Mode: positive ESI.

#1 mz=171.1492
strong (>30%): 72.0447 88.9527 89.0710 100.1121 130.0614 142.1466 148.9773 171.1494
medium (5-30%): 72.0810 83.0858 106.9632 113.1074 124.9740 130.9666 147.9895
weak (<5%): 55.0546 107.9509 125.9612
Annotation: Likely formula C9H18N2O ([M+H]+, ion C9H19N2O+). Estimated probability 0.90. Elutes at 3.7 min.
Structure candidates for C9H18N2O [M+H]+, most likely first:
3-Cyclohexyl-1,1-dimethylurea, CN(C)C(=O)NC1CCCCC1, p=0.33
1-Cyclohexyl-3-ethylurea, CCNC(=O)NC1CCCCC1, p=0.04
not listed, p=0.63
Peak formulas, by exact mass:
171.1494 precursor
113.1074 C6H13N2+ loss of C3H6O
100.1121 C6H14N+ loss of C3H5NO
89.0710 C3H9N2O+ loss of C6H10
83.0858 C6H11+ loss of C3H8N2O
72.0810 C4H10N+ loss of C5H9NO
72.0447 C3H6NO+ loss of C6H13N
55.0546 C4H7+ loss of C5H12N2O

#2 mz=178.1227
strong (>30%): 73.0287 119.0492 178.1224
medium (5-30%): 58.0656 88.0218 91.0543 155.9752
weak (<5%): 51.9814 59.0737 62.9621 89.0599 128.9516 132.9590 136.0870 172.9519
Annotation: The ion is C11H16NO+. Estimated probability 1.00. Elutes at 3.5 min.
Structure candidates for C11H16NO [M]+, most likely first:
trimethyl(phenacyl)azanium, C[N+](C)(C)CC(=O)c1ccccc1, p=0.40
(2-formylphenyl)methyl-trimethylazanium, C[N+](C)(C)Cc1ccccc1C=O, p=0.14
(3-formylphenyl)methyl-trimethylazanium, C[N+](C)(C)Cc1cccc(C=O)c1, p=0.10
(4-formylphenyl)methyl-trimethylazanium, C[N+](C)(C)Cc1ccc(C=O)cc1, p=0.03
not listed, p=0.33
Peak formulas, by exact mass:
178.1224 precursor
119.0492 C8H7O+ loss of C3H9N
91.0543 C7H7+ loss of C4H9NO
58.0656 C3H8N+ loss of C8H8O

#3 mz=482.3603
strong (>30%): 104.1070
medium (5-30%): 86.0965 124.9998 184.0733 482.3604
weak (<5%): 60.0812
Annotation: LPC O-16:0, C24H52NO6P, [M+H]+ (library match). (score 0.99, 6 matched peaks). Elutes at 4.4 min.
Peak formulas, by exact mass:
482.3604 precursor
184.0733 C5H15NO4P+
124.9998 C2H6O4P+
104.1070 C5H14NO+
86.0965 C5H12N+
60.0812 C3H10N+

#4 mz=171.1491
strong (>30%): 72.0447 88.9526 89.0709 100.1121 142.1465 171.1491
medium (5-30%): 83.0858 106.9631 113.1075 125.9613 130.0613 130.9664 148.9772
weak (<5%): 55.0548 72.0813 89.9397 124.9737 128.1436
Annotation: Likely formula C9H18N2O ([M+H]+, ion C9H19N2O+). Estimated probability 0.90. Elutes at 4.0 min.
Structure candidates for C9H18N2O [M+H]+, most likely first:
3-Cyclohexyl-1,1-dimethylurea, CN(C)C(=O)NC1CCCCC1, p=0.33
1-Cyclohexyl-3-ethylurea, CCNC(=O)NC1CCCCC1, p=0.04
not listed, p=0.63
Peak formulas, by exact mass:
171.1491 precursor
113.1075 C6H13N2+ loss of C3H6O
100.1121 C6H14N+ loss of C3H5NO
89.0709 C3H9N2O+ loss of C6H10
83.0858 C6H11+ loss of C3H8N2O
72.0447 C3H6NO+ loss of C6H13N
55.0548 C4H7+ loss of C5H12N2O

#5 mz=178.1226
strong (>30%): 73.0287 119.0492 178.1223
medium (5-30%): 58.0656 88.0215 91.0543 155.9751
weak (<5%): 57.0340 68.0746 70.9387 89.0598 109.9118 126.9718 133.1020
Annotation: The ion is C11H16NO+. Estimated probability 1.00. Elutes at 3.6 min.
Structure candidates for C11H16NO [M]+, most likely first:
trimethyl(phenacyl)azanium, C[N+](C)(C)CC(=O)c1ccccc1, p=0.40
(2-formylphenyl)methyl-trimethylazanium, C[N+](C)(C)Cc1ccccc1C=O, p=0.14
(3-formylphenyl)methyl-trimethylazanium, C[N+](C)(C)Cc1cccc(C=O)c1, p=0.10
(4-formylphenyl)methyl-trimethylazanium, C[N+](C)(C)Cc1ccc(C=O)cc1, p=0.03
not listed, p=0.33
Peak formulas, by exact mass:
178.1223 precursor
133.1020 C10H13+ loss of CH3NO
119.0492 C8H7O+ loss of C3H9N
91.0543 C7H7+ loss of C4H9NO
58.0656 C3H8N+ loss of C8H8O
57.0340 C3H5O+ loss of C8H11N

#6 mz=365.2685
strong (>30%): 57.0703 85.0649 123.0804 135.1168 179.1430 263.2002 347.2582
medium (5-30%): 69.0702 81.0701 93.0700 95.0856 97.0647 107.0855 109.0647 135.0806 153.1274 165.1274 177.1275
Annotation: The ion is C22H37O4+. Estimated probability 0.99. Elutes at 4.0 min.
Peak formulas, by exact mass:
347.2582 C22H35O3+ loss of H2O
263.2002 C17H27O2+ loss of C5H10O2
179.1430 C12H19O+ loss of C10H18O3
177.1275 C12H17O+ loss of C10H20O3
165.1274 C11H17O+
153.1274 C10H17O+
135.1168 C10H15+
135.0806 C9H11O+
123.0804 C8H11O+
109.0647 C7H9O+
107.0855 C8H11+
97.0647 C6H9O+
95.0856 C7H11+
93.0700 C7H9+
85.0649 C5H9O+
81.0701 C6H9+
69.0702 C5H9+
57.0703 C4H9+

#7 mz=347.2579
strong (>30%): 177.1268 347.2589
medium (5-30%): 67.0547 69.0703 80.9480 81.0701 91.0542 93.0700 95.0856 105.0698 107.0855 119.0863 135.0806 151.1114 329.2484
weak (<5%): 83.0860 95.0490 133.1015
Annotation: The ion is C22H35O3+. Estimated probability 1.00. Elutes at 4.5 min.
Peak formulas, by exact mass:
347.2589 precursor
329.2484 C22H33O2+ loss of H2O
177.1268 C12H17O+ loss of C10H18O2
151.1114 C10H15O+ loss of C12H20O2
135.0806 C9H11O+
133.1015 C10H13+
119.0863 C9H11+
107.0855 C8H11+
105.0698 C8H9+
95.0856 C7H11+
95.0490 C6H7O+
93.0700 C7H9+
91.0542 C7H7+
83.0860 C6H11+
81.0701 C6H9+
69.0703 C5H9+
67.0547 C5H7+

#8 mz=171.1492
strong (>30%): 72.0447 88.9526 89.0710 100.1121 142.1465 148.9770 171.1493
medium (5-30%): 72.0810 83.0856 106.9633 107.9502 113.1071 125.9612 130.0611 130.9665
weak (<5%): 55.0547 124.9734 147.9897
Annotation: Likely formula C9H18N2O ([M+H]+, ion C9H19N2O+). Estimated probability 0.90. Elutes at 3.4 min.
Structure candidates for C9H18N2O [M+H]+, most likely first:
3-Cyclohexyl-1,1-dimethylurea, CN(C)C(=O)NC1CCCCC1, p=0.33
1-Cyclohexyl-3-ethylurea, CCNC(=O)NC1CCCCC1, p=0.04
not listed, p=0.63
Peak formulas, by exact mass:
171.1493 precursor
113.1071 C6H13N2+ loss of C3H6O
100.1121 C6H14N+ loss of C3H5NO
89.0710 C3H9N2O+ loss of C6H10
83.0856 C6H11+ loss of C3H8N2O
72.0810 C4H10N+ loss of C5H9NO
72.0447 C3H6NO+ loss of C6H13N

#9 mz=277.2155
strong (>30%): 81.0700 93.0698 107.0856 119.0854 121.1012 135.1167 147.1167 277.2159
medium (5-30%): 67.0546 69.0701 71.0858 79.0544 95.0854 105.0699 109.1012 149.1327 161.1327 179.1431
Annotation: The ion is C18H29O2+. Class: Fatty Acyls. Estimated probability 1.00. Elutes at 4.5 min.
Peak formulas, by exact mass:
277.2159 precursor
179.1431 C12H19O+ loss of C6H10O
161.1327 C12H17+ loss of C6H12O2
149.1327 C11H17+ loss of C7H12O2
147.1167 C11H15+ loss of C7H14O2
135.1167 C10H15+ loss of C8H14O2
121.1012 C9H13+ loss of C9H16O2
119.0854 C9H11+ loss of C9H18O2
109.1012 C8H13+ loss of C10H16O2
107.0856 C8H11+ loss of C10H18O2
105.0699 C8H9+ loss of C10H20O2
95.0854 C7H11+ loss of C11H18O2
93.0698 C7H9+ loss of C11H20O2
81.0700 C6H9+ loss of C12H20O2
79.0544 C6H7+ loss of C12H22O2
71.0858 C5H11+
69.0701 C5H9+
67.0546 C5H7+

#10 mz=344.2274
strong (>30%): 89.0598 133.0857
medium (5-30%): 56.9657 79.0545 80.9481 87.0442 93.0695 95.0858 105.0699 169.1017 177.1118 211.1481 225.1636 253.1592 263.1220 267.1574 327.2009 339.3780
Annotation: [M+NH4]+ of C14H30O8: heptaethylene glycol, OCCOCCOCCOCCOCCOCCOCCO. Estimated probability 0.90. Elutes at 3.5 min.
Structure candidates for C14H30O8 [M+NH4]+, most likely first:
heptaethylene glycol, OCCOCCOCCOCCOCCOCCOCCO, p=0.90
not listed, p=0.10
Peak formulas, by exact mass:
327.2009 C14H31O8+ loss of NH3
177.1118 C8H17O4+ loss of C6H17NO4
169.1017 C13H13+ loss of CH21NO8
133.0857 C6H13O3+
105.0699 C8H9+
95.0858 C7H11+
93.0695 C7H9+
89.0598 C4H9O2+
87.0442 C4H7O2+
79.0545 C6H7+

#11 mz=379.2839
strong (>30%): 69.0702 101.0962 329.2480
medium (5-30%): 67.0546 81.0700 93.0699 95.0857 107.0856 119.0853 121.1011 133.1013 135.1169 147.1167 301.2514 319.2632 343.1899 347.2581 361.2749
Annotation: The ion is C23H39O4+. Estimated probability 1.00. Elutes at 4.3 min.
Peak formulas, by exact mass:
361.2749 C23H37O3+ loss of H2O
347.2581 C22H35O3+ loss of CH4O
329.2480 C22H33O2+ loss of CH6O2
319.2632 C21H35O2+ loss of C2H4O2
301.2514 C21H33O+ loss of C2H6O3
147.1167 C11H15+
135.1169 C10H15+
133.1013 C10H13+
121.1011 C9H13+
119.0853 C9H11+
107.0856 C8H11+
101.0962 C6H13O+
95.0857 C7H11+
93.0699 C7H9+
81.0700 C6H9+
69.0702 C5H9+
67.0546 C5H7+

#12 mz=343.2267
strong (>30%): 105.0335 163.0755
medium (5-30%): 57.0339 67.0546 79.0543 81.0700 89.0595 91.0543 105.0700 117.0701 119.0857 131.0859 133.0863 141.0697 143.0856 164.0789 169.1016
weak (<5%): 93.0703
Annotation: The ion is C22H31O3+. Estimated probability 0.99. Elutes at 4.5 min.
Peak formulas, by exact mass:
169.1016 C13H13+ loss of C9H18O3
163.0755 C10H11O2+ loss of C12H20O
143.0856 C11H11+
141.0697 C11H9+
131.0859 C10H11+
119.0857 C9H11+
117.0701 C9H9+
105.0700 C8H9+
105.0335 C7H5O+
93.0703 C7H9+
91.0543 C7H7+
81.0700 C6H9+
79.0543 C6H7+
67.0546 C5H7+
57.0339 C3H5O+

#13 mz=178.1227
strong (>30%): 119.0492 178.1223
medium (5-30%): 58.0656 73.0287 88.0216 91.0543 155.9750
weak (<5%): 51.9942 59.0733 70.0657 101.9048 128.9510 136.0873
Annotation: The ion is C11H16NO+. Estimated probability 1.00. Elutes at 3.8 min.
Structure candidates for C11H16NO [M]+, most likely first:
trimethyl(phenacyl)azanium, C[N+](C)(C)CC(=O)c1ccccc1, p=0.40
(2-formylphenyl)methyl-trimethylazanium, C[N+](C)(C)Cc1ccccc1C=O, p=0.14
(3-formylphenyl)methyl-trimethylazanium, C[N+](C)(C)Cc1cccc(C=O)c1, p=0.10
(4-formylphenyl)methyl-trimethylazanium, C[N+](C)(C)Cc1ccc(C=O)cc1, p=0.03
not listed, p=0.33
Peak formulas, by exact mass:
178.1223 precursor
119.0492 C8H7O+ loss of C3H9N
91.0543 C7H7+ loss of C4H9NO
58.0656 C3H8N+ loss of C8H8O

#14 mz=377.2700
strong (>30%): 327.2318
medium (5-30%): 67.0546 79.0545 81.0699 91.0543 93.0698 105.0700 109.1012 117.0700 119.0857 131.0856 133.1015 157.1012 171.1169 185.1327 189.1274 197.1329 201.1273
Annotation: Level 3: related to the [M+H]+ ion of 3-HYDROXY-4-(SUCCIN-2-YL)-CARYOLANE delta-LACTONE, CC12CCC3C(CC3(C)C)C3(C1)OC(=O)CC(C(=O)O)C3CC2, with +C4H8 (+56.0626 Da). So [M+H]+ of C23H36O4. The scaffold is a hypothesis. Elutes at 4.1 min.
Peak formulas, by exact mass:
201.1273 C14H17O+ loss of C9H20O3
197.1329 C15H17+ loss of C8H20O4
189.1274 C13H17O+ loss of C10H20O3
185.1327 C14H17+ loss of C9H20O4
171.1169 C13H15+
157.1012 C12H13+
133.1015 C10H13+
131.0856 C10H11+
119.0857 C9H11+
117.0700 C9H9+
109.1012 C8H13+
105.0700 C8H9+
93.0698 C7H9+
91.0543 C7H7+
81.0699 C6H9+
79.0545 C6H7+
67.0546 C5H7+

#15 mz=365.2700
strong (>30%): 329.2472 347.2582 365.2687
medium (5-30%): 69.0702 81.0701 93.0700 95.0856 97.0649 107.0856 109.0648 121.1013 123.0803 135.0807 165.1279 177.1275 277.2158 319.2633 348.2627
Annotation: Likely formula C22H36O4 ([M+H]+, ion C22H37O4+). Estimated probability 0.79. Elutes at 4.2 min.
Peak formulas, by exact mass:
365.2687 precursor
347.2582 C22H35O3+ loss of H2O
329.2472 C22H33O2+ loss of 2 H2O
319.2633 C21H35O2+ loss of CH2O2
277.2158 C18H29O2+ loss of C4H8O2
177.1275 C12H17O+ loss of C10H20O3
165.1279 C11H17O+
135.0807 C9H11O+
123.0803 C8H11O+
121.1013 C9H13+
109.0648 C7H9O+
107.0856 C8H11+
97.0649 C6H9O+
95.0856 C7H11+
93.0700 C7H9+
81.0701 C6H9+
69.0702 C5H9+

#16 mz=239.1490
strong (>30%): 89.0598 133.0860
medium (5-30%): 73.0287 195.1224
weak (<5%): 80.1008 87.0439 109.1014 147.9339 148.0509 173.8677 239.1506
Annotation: The ion is C10H23O6+. Class: Organooxygen compounds. May be an in-source fragment. Estimated probability 0.99. Elutes at 3.8 min.
Peak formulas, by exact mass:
239.1506 precursor
195.1224 C8H19O5+ loss of C2H4O
133.0860 C6H13O3+ loss of C4H10O3
89.0598 C4H9O2+ loss of C6H14O4
73.0287 C3H5O2+ loss of C7H18O4

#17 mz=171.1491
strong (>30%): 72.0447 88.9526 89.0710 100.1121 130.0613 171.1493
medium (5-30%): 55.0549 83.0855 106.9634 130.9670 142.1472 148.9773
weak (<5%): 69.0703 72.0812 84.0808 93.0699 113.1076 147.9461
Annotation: Likely formula C9H18N2O ([M+H]+, ion C9H19N2O+). Estimated probability 0.90. Elutes at 4.3 min.
Peak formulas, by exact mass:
171.1493 precursor
113.1076 C6H13N2+ loss of C3H6O
100.1121 C6H14N+ loss of C3H5NO
89.0710 C3H9N2O+ loss of C6H10
83.0855 C6H11+ loss of C3H8N2O
72.0447 C3H6NO+ loss of C6H13N
69.0703 C5H9+ loss of C4H10N2O
55.0549 C4H7+ loss of C5H12N2O

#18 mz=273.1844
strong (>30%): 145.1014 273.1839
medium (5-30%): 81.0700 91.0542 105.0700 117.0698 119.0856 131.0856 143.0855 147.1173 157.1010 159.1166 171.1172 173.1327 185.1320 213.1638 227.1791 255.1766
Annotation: The ion is C18H25O2+. Estimated probability 1.00. Elutes at 4.2 min.
Peak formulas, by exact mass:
273.1839 precursor
227.1791 C17H23+ loss of CH2O2
213.1638 C16H21+ loss of C2H4O2
185.1320 C14H17+ loss of C4H8O2
173.1327 C13H17+ loss of C5H8O2
171.1172 C13H15+ loss of C5H10O2
159.1166 C12H15+ loss of C6H10O2
157.1010 C12H13+ loss of C6H12O2
147.1173 C11H15+ loss of C7H10O2
145.1014 C11H13+ loss of C7H12O2
143.0855 C11H11+ loss of C7H14O2
131.0856 C10H11+ loss of C8H14O2
119.0856 C9H11+ loss of C9H14O2
117.0698 C9H9+ loss of C9H16O2
105.0700 C8H9+ loss of C10H16O2
91.0542 C7H7+ loss of C11H18O2
81.0700 C6H9+ loss of C12H16O2

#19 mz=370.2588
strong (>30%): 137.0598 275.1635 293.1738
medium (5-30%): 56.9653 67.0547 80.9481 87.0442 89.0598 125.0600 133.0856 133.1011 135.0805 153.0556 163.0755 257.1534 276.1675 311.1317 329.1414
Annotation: Likely formula C20H32O5 ([M+NH4]+, ion C20H36NO5+). Estimated probability 0.90. Elutes at 4.0 min.
Peak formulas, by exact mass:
293.1738 C17H25O4+ loss of C3H11NO
275.1635 C17H23O3+ loss of C3H13NO2
257.1534 C17H21O2+ loss of C3H15NO3
163.0755 C10H11O2+
153.0556 C8H9O3+
137.0598 C8H9O2+
135.0805 C9H11O+
133.1011 C10H13+
125.0600 C7H9O2+
87.0442 C4H7O2+
67.0547 C5H7+

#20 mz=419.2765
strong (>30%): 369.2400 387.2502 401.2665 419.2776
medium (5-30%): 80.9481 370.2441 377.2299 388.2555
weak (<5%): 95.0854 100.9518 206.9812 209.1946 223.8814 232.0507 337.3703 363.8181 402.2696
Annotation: Likely formula C23H40O5 ([M+Na]+, ion C23H40NaO5+). Estimated probability 0.94. Elutes at 4.5 min.
Structure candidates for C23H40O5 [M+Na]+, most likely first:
CCCCCCCCC(C)C(O)=CC(C)CCC=C(C(=O)OC)C(O)C(C)=O, p=0.25
CCCCC(C)CC(O)C=CC1C(O)CC(=O)C1CCCCCCC(=O)OC, p=0.05
CCCCC(C)(O)CC=CC1CCC(=O)C1CCCCCCC(=O)C(O)OC, p=0.04
not listed, p=0.66
Peak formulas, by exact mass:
419.2776 precursor
401.2665 C23H38NaO4+ loss of H2O
387.2502 C22H36NaO4+ loss of CH4O
377.2299 C20H34NaO5+ loss of C3H6

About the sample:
Source given for the study: environmental samples
MS platform: Q Exactive
Study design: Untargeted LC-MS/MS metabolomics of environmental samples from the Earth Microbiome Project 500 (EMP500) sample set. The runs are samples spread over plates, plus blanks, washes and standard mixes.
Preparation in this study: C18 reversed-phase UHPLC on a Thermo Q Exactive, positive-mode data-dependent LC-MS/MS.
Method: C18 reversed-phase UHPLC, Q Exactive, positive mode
Dataset: EMP 500 Metabolomics
Keywords: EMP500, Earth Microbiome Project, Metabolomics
